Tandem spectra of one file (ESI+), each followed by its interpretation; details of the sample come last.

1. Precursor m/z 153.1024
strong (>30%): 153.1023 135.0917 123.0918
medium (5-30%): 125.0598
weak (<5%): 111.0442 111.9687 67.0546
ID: The ion is C8H13N2O+. Retention 58 s.
Possible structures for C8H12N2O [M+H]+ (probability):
  2-(3,6-dimethylpyrazin-2-yl)ethanol, Cc1cnc(C)c(CCO)n1: 0.12
  Cc1cnc(CCO)c(C)n1 (in silico): 0.04
  other: 0.84

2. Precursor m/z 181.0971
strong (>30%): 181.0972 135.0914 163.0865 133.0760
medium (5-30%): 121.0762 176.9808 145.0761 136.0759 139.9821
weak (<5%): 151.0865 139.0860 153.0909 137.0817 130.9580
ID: The ion is C9H13N2O2+. Retention 62 s.

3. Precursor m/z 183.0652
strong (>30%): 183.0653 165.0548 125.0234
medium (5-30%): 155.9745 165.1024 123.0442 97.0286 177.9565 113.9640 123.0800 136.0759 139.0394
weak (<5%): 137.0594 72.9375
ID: Likely formula C9H10O4 ([M+H]+, ion C9H11O4+). Retention 66 s.

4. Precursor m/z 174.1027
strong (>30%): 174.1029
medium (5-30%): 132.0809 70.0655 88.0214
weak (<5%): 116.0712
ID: Likely formula C10H11N3 ([M+H]+, ion C10H12N3+). Retention 67 s.
Possible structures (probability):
  3,5,7,9a-tetrahydro-2H-imidazo[4,5-c]quinoline, C1=CC2C(=CC1)NC=C1NCN=C12 as [M+H]+: 0.37
  4-Hydroxydebrisoquine, N=C(N)N1Cc2ccccc2C(O)C1 as [M+H-H2O]+: 0.05
  3a,4,4a,9a-tetrahydro-1H-pyrazolo[4,3-b]quinoline, C1=CC2=CC3NN=CC3NC2C=C1 as [M+H]+: 0.03
  other: 0.55

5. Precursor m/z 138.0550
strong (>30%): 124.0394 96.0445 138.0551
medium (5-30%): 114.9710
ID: The ion is C7H8NO2+. Class: Pyridines and derivatives. Retention 86 s.

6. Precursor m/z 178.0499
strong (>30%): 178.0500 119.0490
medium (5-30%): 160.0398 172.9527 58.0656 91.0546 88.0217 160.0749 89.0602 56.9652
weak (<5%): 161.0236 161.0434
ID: The ion is C9H8NO3+. Retention 107 s.

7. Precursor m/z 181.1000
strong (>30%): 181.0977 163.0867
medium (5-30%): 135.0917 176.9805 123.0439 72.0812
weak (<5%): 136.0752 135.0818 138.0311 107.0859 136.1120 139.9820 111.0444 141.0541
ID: The ion is C9H13N2O2+. Retention 118 s.

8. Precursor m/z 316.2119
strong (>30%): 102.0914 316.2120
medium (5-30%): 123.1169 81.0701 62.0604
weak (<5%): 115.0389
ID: Likely formula C16H29NO5 ([M+H]+, ion C16H30NO5+). Class: Fatty Acyls. Retention 121 s.
Possible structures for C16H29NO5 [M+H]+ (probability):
  COC(=O)CCC(=O)OCCN1C(C)(C)CC(O)CC1(C)C: 0.11
  CC1(C)CC(OC(=O)CCCC(=O)O)CC(C)(C)N1CCO (in silico): 0.03
  COC(=O)CCC(=O)OC1CC(C)(C)N(CCO)C(C)(C)C1 (in silico): 0.03
  other: 0.83

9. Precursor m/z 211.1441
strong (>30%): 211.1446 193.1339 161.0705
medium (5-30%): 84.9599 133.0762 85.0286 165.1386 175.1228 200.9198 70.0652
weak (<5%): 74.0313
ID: The ion is C11H19N2O2+. Retention 122 s.

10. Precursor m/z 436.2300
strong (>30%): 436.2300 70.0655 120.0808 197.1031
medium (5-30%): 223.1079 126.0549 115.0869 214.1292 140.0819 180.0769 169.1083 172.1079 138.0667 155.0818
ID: Likely formula C19H29N7O5 ([M+H]+, ion C19H30N7O5+). Class: Polypeptides. Retention 124 s.

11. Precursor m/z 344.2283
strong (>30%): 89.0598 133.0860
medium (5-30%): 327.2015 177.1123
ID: heptaethylene glycol, OCCOCCOCCOCCOCCOCCOCCO; C14H30O8, [M+NH4]+. No standard was run. Class: Organooxygen compounds. Retention 134 s.
Possible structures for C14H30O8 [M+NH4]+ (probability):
  heptaethylene glycol, OCCOCCOCCOCCOCCOCCOCCO: 0.96
  other: 0.04

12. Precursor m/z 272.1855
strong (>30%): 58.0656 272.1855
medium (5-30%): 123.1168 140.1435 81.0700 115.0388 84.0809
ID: Likely formula C14H25NO4 ([M+H]+, ion C14H26NO4+). Class: Fatty Acyls. Retention 134 s.
Possible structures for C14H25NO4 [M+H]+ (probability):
  COC(=O)CCC(=O)OC1CC(C)(C)NC(C)(C)C1: 0.25
  CC1(C)CC(OC(=O)CCCC(=O)O)CC(C)(C)N1: 0.23
  CC(CC(=O)OC1CC(C)(C)NC(C)(C)C1)C(=O)O: 0.04
  other: 0.48

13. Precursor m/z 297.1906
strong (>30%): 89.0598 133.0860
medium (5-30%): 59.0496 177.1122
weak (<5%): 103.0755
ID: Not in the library, but it fragments like Tetraethyleneglycol monobutyl ether (CCCCOCCOCCOCCOCCO) offset by +46.0055 = +CH2O2. (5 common, 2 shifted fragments) So [M+H]+ of C13H28O7. The formula is firmer than the structure. Retention 140 s.

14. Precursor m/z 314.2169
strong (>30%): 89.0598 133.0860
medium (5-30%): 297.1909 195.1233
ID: Likely formula C13H28O7 ([M+NH4]+, ion C13H32NO7+). Retention 141 s.
Possible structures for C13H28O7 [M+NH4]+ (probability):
  hexaethylene glycol monomethyl ether, COCCOCCOCCOCCOCCOCCO: 0.48
  OCCCOCCOCCOCCOCCOCCO: 0.10
  other: 0.42

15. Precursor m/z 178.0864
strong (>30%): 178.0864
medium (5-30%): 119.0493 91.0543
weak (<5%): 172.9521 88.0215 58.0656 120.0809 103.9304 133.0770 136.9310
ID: The ion is C10H12NO2+. Retention 146 s.
Possible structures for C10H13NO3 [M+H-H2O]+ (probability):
  N-Acetyldopamine, CC(=O)NCCc1ccc(O)c(O)c1: 0.28
  other: 0.72

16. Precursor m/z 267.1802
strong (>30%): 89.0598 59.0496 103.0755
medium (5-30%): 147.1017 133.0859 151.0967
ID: Likely formula C12H26O6 ([M+H]+, ion C12H27O6+). Class: Organooxygen compounds. Retention 146 s.
Possible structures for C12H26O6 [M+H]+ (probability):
  CC(O)COCCOCCOCCOCC(C)O: 0.08
  CC(CO)OCCOCCOCCOC(C)CO: 0.05
  OCCCOCCOCCOCCOCCCO: 0.05
  CC(CO)OCC(C)OCCOCCOCCO (in silico): 0.04
  CC(O)COC(C)COCCOCCOCCO (in silico): 0.03
  other: 0.75

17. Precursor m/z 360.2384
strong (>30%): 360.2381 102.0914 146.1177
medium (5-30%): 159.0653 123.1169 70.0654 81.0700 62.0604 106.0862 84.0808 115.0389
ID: The ion is C18H34NO6+. Retention 148 s.

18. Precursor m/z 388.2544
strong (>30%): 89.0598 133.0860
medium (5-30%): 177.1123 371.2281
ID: Octaethylene glycol, OCCOCCOCCOCCOCCOCCOCCOCCO; C16H34O9, [M+NH4]+. No standard was run. Class: Organooxygen compounds. Retention 149 s.
Possible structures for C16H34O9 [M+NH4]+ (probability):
  Octaethylene glycol, OCCOCCOCCOCCOCCOCCOCCOCCO: 0.90
  other: 0.10

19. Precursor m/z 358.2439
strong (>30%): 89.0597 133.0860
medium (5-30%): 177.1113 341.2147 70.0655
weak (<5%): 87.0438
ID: Likely formula C15H32O8 ([M+NH4]+, ion C15H36NO8+). Class: Organooxygen compounds. Retention 154 s.
Possible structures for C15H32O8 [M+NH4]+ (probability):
  COCCOCCOCCOCCOCCOCCOCCO: 0.30
  OCCCOCCOCCOCCOCCOCCOCCO: 0.19
  CC(O)COCCOCCOCCOCCOCCOCCO: 0.17
  CC(CO)OCCOCCOCCOCCOCCOCCO (in silico): 0.03
  other: 0.31

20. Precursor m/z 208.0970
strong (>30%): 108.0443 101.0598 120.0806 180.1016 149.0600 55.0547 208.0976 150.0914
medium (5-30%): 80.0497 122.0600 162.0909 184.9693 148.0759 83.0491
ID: The ion is C11H14NO3+. Retention 155 s.
Possible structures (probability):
  5-[2-formyl-5-(hydroxymethyl)pyrrol-1-yl]pentanoic acid, O=Cc1ccc(CO)n1CCCCC(=O)O as [M+H-H2O]+ (in silico): 0.06
  CC(C)C1C(=O)OCc2ccc(C=O)n21 as [M+H]+: 0.06
  CC(CC(=O)O)Cn1c(C=O)ccc1CO as [M+H-H2O]+ (in silico): 0.03
  other: 0.85

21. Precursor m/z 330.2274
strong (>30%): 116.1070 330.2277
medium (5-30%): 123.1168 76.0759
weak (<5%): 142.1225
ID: Likely formula C17H31NO5 ([M+H]+, ion C17H32NO5+). Retention 156 s.
Possible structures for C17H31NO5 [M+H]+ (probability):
  COCCN1C(C)(C)CC(OC(=O)CCCC(=O)O)CC1(C)C (in silico): 0.09
  COCCN1C(C)(C)CC(OC(=O)CCC(=O)OC)CC1(C)C (in silico): 0.06
  other: 0.85

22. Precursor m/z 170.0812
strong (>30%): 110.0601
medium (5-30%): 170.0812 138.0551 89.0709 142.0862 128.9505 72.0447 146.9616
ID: The ion is C8H12NO3+. Retention 156 s.

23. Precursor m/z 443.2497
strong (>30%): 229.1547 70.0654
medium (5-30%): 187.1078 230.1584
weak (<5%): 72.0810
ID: Likely formula C20H34N4O7 ([M+H]+, ion C20H35N4O7+). Retention 157 s.
Possible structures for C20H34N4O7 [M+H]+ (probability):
  CC(C)CC(NC(=O)C1CCCN1C(=O)C(NC(=O)C(N)CC(=O)O)C(C)C)C(=O)O (in silico): 0.07
  CCC(C)C(NC(=O)C1CCCN1C(=O)C(NC(=O)C(N)CC(=O)O)C(C)C)C(=O)O (in silico): 0.04
  other: 0.89

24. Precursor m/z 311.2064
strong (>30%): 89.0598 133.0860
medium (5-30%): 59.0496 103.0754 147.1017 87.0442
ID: Likely formula C14H30O7 ([M+H]+, ion C14H31O7+). Class: Organooxygen compounds. Retention 159 s.
Possible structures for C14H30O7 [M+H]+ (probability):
  CC(O)COC(C)COCCOCCOCCOCCO (in silico): 0.08
  CC(CO)OCC(C)OCCOCCOCCOCCO (in silico): 0.07
  CC(O)COCCOCCOCCOCCOCC(C)O (in silico): 0.03
  other: 0.82

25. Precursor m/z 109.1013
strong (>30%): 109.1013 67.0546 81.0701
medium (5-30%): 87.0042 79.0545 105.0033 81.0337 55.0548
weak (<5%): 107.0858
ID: The ion is C8H13+. Retention 162 s.

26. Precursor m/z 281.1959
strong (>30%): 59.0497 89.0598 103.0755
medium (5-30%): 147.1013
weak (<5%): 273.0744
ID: Likely formula C13H28O6 ([M+H]+, ion C13H29O6+). Class: Organooxygen compounds. Retention 164 s.

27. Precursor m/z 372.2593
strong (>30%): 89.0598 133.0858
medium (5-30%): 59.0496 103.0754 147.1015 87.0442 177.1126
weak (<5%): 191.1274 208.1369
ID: Likely formula C16H34O8 ([M+NH4]+, ion C16H38NO8+). Class: Organooxygen compounds. Retention 169 s.
Possible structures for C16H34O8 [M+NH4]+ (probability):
  COCCOCCOCCOCCOCCOCCOCCOC: 0.08
  CC(O)COC(C)COCCOCCOCCOCCOCCO (in silico): 0.06
  OCCCOCCOCCOCCOCCOCCOCCCO: 0.04
  other: 0.82

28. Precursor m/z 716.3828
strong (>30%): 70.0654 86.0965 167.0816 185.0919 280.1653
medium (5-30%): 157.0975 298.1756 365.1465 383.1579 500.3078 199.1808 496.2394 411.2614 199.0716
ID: Likely formula C31H53N7O12 ([M+H]+, ion C31H54N7O12+). Retention 170 s.

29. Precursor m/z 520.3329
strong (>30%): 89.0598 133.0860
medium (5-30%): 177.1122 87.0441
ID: C22H46O12, seen as [M+NH4]+. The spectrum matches undecaethylene glycol, OCCOCCOCCOCCOCCOCCOCCOCCOCCOCCOCCO (MSI level 2). Belongs to Organic oxygen compounds / Organooxygen compounds. Retention 173 s.

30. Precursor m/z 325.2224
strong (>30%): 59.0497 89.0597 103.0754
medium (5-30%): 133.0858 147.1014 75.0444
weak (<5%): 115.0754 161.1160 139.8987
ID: Likely formula C15H32O7 ([M+H]+, ion C15H33O7+). Class: Organooxygen compounds. Retention 174 s.
Possible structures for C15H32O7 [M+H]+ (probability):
  OCCCOCCCOCCCOCCOCCOCCO (in silico): 0.06
  CCOCCOCCOCCOCCOCCOCCOC: 0.05
  COCCOCCCOCCOCCOCCOCCOC (in silico): 0.03
  other: 0.86

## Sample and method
Organism: Homo sapiens
Acquired on: Q Exactive
Study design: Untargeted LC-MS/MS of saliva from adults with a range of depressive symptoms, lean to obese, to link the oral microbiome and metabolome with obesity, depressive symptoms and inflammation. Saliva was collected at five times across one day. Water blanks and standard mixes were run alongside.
Extract: 80% methanol
Material: saliva
Time: 10:00 h
Data set: SEED - Saliva Dataset
Keywords: saliva, human, SEED
